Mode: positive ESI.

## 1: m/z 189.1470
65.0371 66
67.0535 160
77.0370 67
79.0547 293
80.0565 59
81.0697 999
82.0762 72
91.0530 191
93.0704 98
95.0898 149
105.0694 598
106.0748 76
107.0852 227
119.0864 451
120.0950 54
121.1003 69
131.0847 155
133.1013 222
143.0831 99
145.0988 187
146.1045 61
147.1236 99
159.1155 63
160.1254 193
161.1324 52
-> Composition C10H21O3+; not identified further. Estimated probability 0.98. RT 12.5 min.
Assigned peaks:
121.1003 C9H13+
119.0864 C9H11+
107.0852 C8H11+
105.0694 C8H9+
93.0704 C7H9+
91.0530 C7H7+
81.0697 C6H9+
79.0547 C6H7+
77.0370 C6H5+
67.0535 C5H7+
65.0371 C5H5+

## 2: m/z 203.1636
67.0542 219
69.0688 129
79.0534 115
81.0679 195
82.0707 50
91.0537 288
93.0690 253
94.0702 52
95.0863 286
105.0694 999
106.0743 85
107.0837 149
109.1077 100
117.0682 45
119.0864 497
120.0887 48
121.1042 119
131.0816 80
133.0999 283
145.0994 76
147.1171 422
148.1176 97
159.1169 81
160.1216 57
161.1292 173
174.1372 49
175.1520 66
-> Composition C11H23O3+; not identified further. Estimated probability 0.97. RT 15.9 min.
Assigned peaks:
133.0999 C10H13+
119.0864 C9H11+
107.0837 C8H11+
105.0694 C8H9+
95.0863 C7H11+
93.0690 C7H9+
91.0537 C7H7+
81.0679 C6H9+
79.0534 C6H7+
69.0688 C5H9+
67.0542 C5H7+

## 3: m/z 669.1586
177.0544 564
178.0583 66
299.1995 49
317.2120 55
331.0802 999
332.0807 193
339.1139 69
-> Composition C29H33O18+; not identified further. Likely class: Flavonoids. Estimated probability 0.98. RT 9.0 min.
Assigned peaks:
339.1139 C27H15+
331.0802 C17H15O7+
299.1995 C20H27O2+
177.0544 C10H9O3+

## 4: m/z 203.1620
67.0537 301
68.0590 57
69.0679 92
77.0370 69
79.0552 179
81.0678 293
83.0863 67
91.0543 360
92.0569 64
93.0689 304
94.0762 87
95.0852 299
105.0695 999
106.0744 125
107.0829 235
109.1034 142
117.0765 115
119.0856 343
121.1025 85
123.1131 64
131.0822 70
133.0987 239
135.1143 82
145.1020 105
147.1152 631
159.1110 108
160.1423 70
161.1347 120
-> Composition C11H23O3+; not identified further. Estimated probability 0.97. RT 15.9 min.
Assigned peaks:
121.1025 C9H13+
119.0856 C9H11+
105.0695 C8H9+
95.0852 C7H11+
93.0689 C7H9+
91.0543 C7H7+
83.0863 C6H11+
79.0552 C6H7+
77.0370 C6H5+
67.0537 C5H7+

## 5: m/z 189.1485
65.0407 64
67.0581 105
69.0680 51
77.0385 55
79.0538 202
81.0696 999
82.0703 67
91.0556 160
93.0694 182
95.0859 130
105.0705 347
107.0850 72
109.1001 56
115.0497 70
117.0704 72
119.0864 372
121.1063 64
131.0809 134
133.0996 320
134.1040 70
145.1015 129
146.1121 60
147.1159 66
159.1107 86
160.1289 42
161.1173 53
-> Composition C10H21O3+; not identified further. Estimated probability 0.98. RT 12.4 min.
Assigned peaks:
161.1173 C8H17O3+
119.0864 C9H11+
109.1001 C8H13+
107.0850 C8H11+
105.0705 C8H9+
95.0859 C7H11+
93.0694 C7H9+
91.0556 C7H7+
81.0696 C6H9+
79.0538 C6H7+
77.0385 C6H5+
69.0680 C5H9+

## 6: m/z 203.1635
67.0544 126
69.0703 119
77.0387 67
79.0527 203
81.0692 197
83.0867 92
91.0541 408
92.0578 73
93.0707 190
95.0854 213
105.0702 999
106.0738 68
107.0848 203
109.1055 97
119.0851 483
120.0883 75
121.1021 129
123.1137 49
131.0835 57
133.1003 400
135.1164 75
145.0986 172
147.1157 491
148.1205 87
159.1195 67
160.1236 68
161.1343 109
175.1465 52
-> Composition C11H23O3+; not identified further. Estimated probability 0.97. RT 15.9 min.
Assigned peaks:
135.1164 C10H15+
133.1003 C10H13+
121.1021 C9H13+
119.0851 C9H11+
107.0848 C8H11+
105.0702 C8H9+
95.0854 C7H11+
93.0707 C7H9+
91.0541 C7H7+
83.0867 C6H11+
81.0692 C6H9+
79.0527 C6H7+
77.0387 C6H5+
69.0703 C5H9+
67.0544 C5H7+

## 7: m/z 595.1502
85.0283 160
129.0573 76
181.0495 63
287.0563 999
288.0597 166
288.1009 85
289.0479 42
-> Composition C30H27O13+; not identified further. Likely class: Flavonoids. Estimated probability 0.99. RT 6.2 min.
Assigned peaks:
287.0563 C15H11O6+
181.0495 C9H9O4+
85.0283 C4H5O2+
Candidates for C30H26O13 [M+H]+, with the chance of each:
Tiliroside, O=C(C=Cc1ccc(O)cc1)OCC1OC(Oc2c(-c3ccc(O)cc3)oc3cc(O)cc(O)c3c2=O)C(O)C(O)C1O, p=10%
buddlenoid A, O=C(C=Cc1ccc(O)cc1)OCC1OC(Oc2cc(O)c3c(=O)c(O)c(-c4ccc(O)cc4)oc3c2)C(O)C(O)C1O, p=5%
O=C(C=Cc1ccc(O)cc1)OCC1OC(Oc2cc3c(O)cc(=O)cc-3oc2-c2ccc(O)c(O)c2)C(O)C(O)C1O, p=4%
7-O-(4-Hydroxycinnamoyl) astragalin, O=C(C=Cc1ccc(O)cc1)Oc1cc(O)c2c(=O)c(OC3OC(CO)C(O)C(O)C3O)c(-c3ccc(O)cc3)oc2c1, p=3%
something else, p=78%

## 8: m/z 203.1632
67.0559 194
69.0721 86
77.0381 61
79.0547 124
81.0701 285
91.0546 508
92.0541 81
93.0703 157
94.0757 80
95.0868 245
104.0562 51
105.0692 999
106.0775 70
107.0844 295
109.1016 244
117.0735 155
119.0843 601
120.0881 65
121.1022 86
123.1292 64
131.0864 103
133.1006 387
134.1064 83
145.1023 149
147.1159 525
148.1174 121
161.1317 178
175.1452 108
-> Composition C11H23O3+; not identified further. Estimated probability 0.97. RT 15.9 min.
Assigned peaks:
133.1006 C10H13+
121.1022 C9H13+
119.0843 C9H11+
109.1016 C8H13+
107.0844 C8H11+
105.0692 C8H9+
95.0868 C7H11+
93.0703 C7H9+
91.0546 C7H7+
81.0701 C6H9+
79.0547 C6H7+
77.0381 C6H5+
67.0559 C5H7+

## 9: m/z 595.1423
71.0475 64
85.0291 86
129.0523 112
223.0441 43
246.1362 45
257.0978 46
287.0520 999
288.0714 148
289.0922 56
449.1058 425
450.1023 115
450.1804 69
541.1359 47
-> Composition C30H27O13+; not identified further. Estimated probability 0.99. RT 5.2 min.
Assigned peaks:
541.1359 C27H25O12+
289.0922 C12H17O8+
257.0978 C19H13O+
223.0441 C7H11O8+
85.0291 C4H5O2+
71.0475 C4H7O+
Candidates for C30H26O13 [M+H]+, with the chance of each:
Tiliroside, O=C(C=Cc1ccc(O)cc1)OCC1OC(Oc2c(-c3ccc(O)cc3)oc3cc(O)cc(O)c3c2=O)C(O)C(O)C1O, p=10%
buddlenoid A, O=C(C=Cc1ccc(O)cc1)OCC1OC(Oc2cc(O)c3c(=O)c(O)c(-c4ccc(O)cc4)oc3c2)C(O)C(O)C1O, p=5%
O=C(C=Cc1ccc(O)cc1)OCC1OC(Oc2cc3c(O)cc(=O)cc-3oc2-c2ccc(O)c(O)c2)C(O)C(O)C1O, p=4%
7-O-(4-Hydroxycinnamoyl) astragalin, O=C(C=Cc1ccc(O)cc1)Oc1cc(O)c2c(=O)c(OC3OC(CO)C(O)C(O)C3O)c(-c3ccc(O)cc3)oc2c1, p=3%
something else, p=78%

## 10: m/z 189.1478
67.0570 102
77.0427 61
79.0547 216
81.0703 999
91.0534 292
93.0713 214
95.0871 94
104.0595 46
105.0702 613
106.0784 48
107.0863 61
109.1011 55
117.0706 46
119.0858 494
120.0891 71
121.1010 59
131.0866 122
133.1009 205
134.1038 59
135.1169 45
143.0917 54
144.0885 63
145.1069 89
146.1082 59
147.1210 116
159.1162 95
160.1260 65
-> Composition C10H21O3+; not identified further. Estimated probability 0.98. RT 12.4 min.
Assigned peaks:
135.1169 C10H15+
121.1010 C9H13+
119.0858 C9H11+
109.1011 C8H13+
107.0863 C8H11+
105.0702 C8H9+
95.0871 C7H11+
93.0713 C7H9+
91.0534 C7H7+
81.0703 C6H9+
79.0547 C6H7+

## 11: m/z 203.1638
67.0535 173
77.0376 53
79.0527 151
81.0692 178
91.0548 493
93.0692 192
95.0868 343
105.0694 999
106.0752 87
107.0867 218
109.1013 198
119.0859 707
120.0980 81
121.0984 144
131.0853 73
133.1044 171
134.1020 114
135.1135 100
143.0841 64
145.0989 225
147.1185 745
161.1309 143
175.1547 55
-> Composition C11H23O3+; not identified further. Estimated probability 0.97. RT 16.0 min.
Assigned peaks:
119.0859 C9H11+
109.1013 C8H13+
107.0867 C8H11+
105.0694 C8H9+
95.0868 C7H11+
93.0692 C7H9+
91.0548 C7H7+
81.0692 C6H9+
79.0527 C6H7+
77.0376 C6H5+
67.0535 C5H7+

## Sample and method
Sample origin: Eremophila conglomerata
MS platform: micrOTOF-Q II
Preparation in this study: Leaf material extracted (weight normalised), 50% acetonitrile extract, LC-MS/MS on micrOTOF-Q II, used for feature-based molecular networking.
Run details: setting: eremean; material: leaf extract; phylogenetic clade: h12
Project: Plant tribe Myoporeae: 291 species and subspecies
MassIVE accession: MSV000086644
